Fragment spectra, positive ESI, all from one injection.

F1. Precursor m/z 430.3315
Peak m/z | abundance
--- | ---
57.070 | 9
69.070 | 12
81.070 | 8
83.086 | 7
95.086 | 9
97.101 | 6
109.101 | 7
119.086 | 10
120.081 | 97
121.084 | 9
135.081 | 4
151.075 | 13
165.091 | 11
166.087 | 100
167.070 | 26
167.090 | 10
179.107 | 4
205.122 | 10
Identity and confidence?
Tentative: FA 18:1 amide of phenylalanine (C27H43NO3, [M+H]+). The chain is known only by its carbons and double bonds. It comes off at 6.8 min.
Fragment ions: 166.087: C9H12NO2+; 120.081: C8H10N+; 109.101: C8H13+; 97.101: C7H13+; 95.086: C7H11+; 83.086: C6H11+; 81.070: C6H9+; 69.070: C5H9+

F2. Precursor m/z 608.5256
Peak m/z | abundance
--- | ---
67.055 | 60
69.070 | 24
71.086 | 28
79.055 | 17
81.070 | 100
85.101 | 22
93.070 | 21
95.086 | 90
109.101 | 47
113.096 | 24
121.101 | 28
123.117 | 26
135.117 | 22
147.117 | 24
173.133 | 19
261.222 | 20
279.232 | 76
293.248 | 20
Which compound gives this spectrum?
Ion C37H70NO5+, likely [M+NH4]+ of C37H66O5; structure open. Estimated probability 0.90. It comes off at 8.0 min.
Fragment ions: 293.248: C19H33O2+; 279.232: C18H31O2+; 261.222: C18H29O+; 173.133: C13H17+; 147.117: C11H15+; 135.117: C10H15+; 123.117: C9H15+; 113.096: C7H13O+; 109.101: C8H13+; 95.086: C7H11+; 93.070: C7H9+; 85.101: C6H13+; 81.070: C6H9+; 79.055: C6H7+; 71.086: C5H11+; 69.070: C5H9+; 67.055: C5H7+

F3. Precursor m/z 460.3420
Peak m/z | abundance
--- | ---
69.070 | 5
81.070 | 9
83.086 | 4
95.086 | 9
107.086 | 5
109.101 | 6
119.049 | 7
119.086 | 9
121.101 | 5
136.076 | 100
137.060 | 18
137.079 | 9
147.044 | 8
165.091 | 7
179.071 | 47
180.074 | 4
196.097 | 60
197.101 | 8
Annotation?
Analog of FA 18:1 amide of tyrosine; mass difference +14.0157, +CH2. Likely C28H45NO4, observed as [M+H]+. Most simply one more CH2 (methylated form or homolog), position undetermined. The scaffold is a hypothesis. It comes off at 6.7 min.
Fragment ions: 196.097: C10H14NO3+; 179.071: C10H11O3+; 165.091: C10H13O2+; 147.044: C9H7O2+; 137.060: C8H9O2+; 136.076: C8H10NO+; 119.086: C9H11+; 119.049: C8H7O+; 109.101: C8H13+; 107.086: C8H11+; 95.086: C7H11+; 83.086: C6H11+; 81.070: C6H9+; 69.070: C5H9+

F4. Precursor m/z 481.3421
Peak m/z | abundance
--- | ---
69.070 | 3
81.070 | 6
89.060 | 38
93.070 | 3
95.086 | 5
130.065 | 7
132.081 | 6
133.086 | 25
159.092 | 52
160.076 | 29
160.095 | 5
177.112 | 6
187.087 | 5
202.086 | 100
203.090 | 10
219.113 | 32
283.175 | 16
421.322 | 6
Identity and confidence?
Formula only (level 4): C30H44N2O3, [M+H]+. It comes off at 6.8 min.
Fragment ions: 421.322: C28H41N2O+ loss of C2H4O2; 219.113: C12H15N2O2+; 202.086: C12H12NO2+; 187.087: C11H11N2O+; 160.076: C10H10NO+; 159.092: C10H11N2+; 132.081: C9H10N+; 130.065: C9H8N+; 95.086: C7H11+; 81.070: C6H9+

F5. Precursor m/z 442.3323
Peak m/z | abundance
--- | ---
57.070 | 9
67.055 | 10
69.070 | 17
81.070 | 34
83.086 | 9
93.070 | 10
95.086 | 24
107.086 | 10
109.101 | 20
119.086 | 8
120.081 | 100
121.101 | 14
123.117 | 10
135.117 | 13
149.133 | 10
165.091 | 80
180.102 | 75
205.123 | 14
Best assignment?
Ion C28H44NO3+, likely [M+H]+ of C28H43NO3; structure open. Class: Carboxylic acids and derivatives. Estimated probability 0.95. It comes off at 6.9 min.
Fragment ions: 205.123: C13H17O2+; 180.102: C10H14NO2+; 165.091: C10H13O2+; 149.133: C11H17+; 135.117: C10H15+; 123.117: C9H15+; 120.081: C8H10N+; 119.086: C9H11+; 109.101: C8H13+; 107.086: C8H11+; 95.086: C7H11+; 93.070: C7H9+; 83.086: C6H11+; 81.070: C6H9+; 69.070: C5H9+; 67.055: C5H7+; 57.070: C4H9+

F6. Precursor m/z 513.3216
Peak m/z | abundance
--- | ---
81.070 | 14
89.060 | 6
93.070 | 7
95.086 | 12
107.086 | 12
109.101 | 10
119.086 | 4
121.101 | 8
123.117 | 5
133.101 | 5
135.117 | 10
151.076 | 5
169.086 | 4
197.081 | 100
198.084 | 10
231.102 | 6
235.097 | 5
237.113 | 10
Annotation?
Best ion formula, uncertain: C31H45O6+. Estimated probability 0.78. It comes off at 6.6 min.
Fragment ions: 237.113: C13H17O4+; 235.097: C13H15O4+; 231.102: C14H15O3+; 197.081: C10H13O4+; 169.086: C9H13O3+; 151.076: C9H11O2+; 135.117: C10H15+; 133.101: C10H13+; 123.117: C9H15+; 119.086: C9H11+; 109.101: C8H13+; 107.086: C8H11+; 95.086: C7H11+; 93.070: C7H9+; 81.070: C6H9+

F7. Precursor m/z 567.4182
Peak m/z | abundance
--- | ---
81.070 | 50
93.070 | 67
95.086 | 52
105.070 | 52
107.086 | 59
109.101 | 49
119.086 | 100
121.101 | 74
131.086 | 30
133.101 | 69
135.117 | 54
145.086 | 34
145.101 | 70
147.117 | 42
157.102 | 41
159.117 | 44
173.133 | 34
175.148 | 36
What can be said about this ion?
Ion formula C40H55O2+; adduct and structure open. Class: Prenol lipids. Estimated probability 1.00. It comes off at 6.8 min.
Fragment ions: 175.148: C13H19+; 173.133: C13H17+; 159.117: C12H15+; 157.102: C12H13+; 147.117: C11H15+; 145.101: C11H13+; 135.117: C10H15+; 133.101: C10H13+; 131.086: C10H11+; 119.086: C9H11+; 109.101: C8H13+; 107.086: C8H11+; 105.070: C8H9+; 95.086: C7H11+; 93.070: C7H9+; 81.070: C6H9+

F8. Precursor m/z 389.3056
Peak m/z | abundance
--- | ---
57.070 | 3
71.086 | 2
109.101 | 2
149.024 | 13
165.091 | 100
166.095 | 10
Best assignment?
Ion formula C25H41O3+; adduct and structure open. Class: Benzopyrans. Estimated probability 0.93. It comes off at 6.6 min.
Fragment ions: 165.091: C10H13O2+; 149.024: C8H5O3+

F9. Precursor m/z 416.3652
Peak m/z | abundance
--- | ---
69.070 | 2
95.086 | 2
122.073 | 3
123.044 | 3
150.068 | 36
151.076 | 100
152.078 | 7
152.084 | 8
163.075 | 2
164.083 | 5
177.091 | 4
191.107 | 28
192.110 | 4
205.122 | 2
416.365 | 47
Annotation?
Unassigned. It comes off at 6.7 min.

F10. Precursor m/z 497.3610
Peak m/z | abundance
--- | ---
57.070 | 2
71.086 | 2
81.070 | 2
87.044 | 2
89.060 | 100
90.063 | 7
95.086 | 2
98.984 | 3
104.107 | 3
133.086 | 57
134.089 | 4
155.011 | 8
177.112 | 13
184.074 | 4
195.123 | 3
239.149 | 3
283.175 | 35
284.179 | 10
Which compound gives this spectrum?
Ion formula C30H50NaO4+; adduct and structure open. Another ion of the same compound would help confirm this. Estimated probability 0.91. It comes off at 6.4 min.

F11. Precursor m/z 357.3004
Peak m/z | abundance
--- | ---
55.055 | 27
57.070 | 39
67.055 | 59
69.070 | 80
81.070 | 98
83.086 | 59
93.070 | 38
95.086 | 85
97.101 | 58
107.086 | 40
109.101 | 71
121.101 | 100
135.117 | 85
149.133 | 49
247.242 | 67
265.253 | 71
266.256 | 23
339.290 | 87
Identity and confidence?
MG 18:1, C21H40O4, [M+H]+ (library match). Class: monoacylglycerol. It comes off at 6.5 min.
Fragment ions: 339.290: C21H39O3+ loss of H2O; 265.253: C18H33O+ loss of C3H8O3; 247.242: C18H31+ loss of C3H10O4; 149.133: C11H17+; 135.117: C10H15+; 109.101: C8H13+; 107.086: C8H11+; 97.101: C7H13+; 95.086: C7H11+; 93.070: C7H9+; 83.086: C6H11+; 81.070: C6H9+; 69.070: C5H9+; 67.055: C5H7+; 57.070: C4H9+; 55.055: C4H7+

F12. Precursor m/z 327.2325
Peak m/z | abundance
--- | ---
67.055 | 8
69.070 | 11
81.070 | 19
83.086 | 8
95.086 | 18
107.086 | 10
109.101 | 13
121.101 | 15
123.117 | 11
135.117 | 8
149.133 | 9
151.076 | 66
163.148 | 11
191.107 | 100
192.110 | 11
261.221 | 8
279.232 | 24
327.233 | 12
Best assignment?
Formula only (level 4): C22H30O2, [M+H]+. It comes off at 6.4 min.
Fragment ions: 327.233: C22H31O2+ (precursor); 261.221: C18H29O+ loss of C4H2O; 191.107: C12H15O2+ loss of C10H16; 163.148: C12H19+ loss of C10H12O2; 151.076: C9H11O2+ loss of C13H20; 149.133: C11H17+ loss of C11H14O2; 135.117: C10H15+ loss of C12H16O2; 123.117: C9H15+; 109.101: C8H13+; 107.086: C8H11+; 95.086: C7H11+; 83.086: C6H11+; 81.070: C6H9+; 69.070: C5H9+; 67.055: C5H7+

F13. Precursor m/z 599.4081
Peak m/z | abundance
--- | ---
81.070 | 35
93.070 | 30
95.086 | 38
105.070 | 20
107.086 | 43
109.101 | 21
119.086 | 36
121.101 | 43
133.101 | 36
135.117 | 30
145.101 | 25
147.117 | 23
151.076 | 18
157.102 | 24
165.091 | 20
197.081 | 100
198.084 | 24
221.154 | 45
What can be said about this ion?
Ion formula C40H55O4+; adduct and structure open. Class: Prenol lipids. Estimated probability 0.91. It comes off at 7.1 min.
Fragment ions: 221.154: C14H21O2+; 197.081: C10H13O4+; 165.091: C10H13O2+; 157.102: C12H13+; 151.076: C9H11O2+; 147.117: C11H15+; 145.101: C11H13+; 135.117: C10H15+; 133.101: C10H13+; 119.086: C9H11+; 109.101: C8H13+; 107.086: C8H11+; 105.070: C8H9+; 95.086: C7H11+; 93.070: C7H9+; 81.070: C6H9+

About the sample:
Source: Mus musculus
Acquired on: Q Exactive
Method: C18 positive mode DDA Q Exactive
Material: feces
Dataset: Maternal Infant Mouse Antibiotics
Keywords: antibiotics, milk
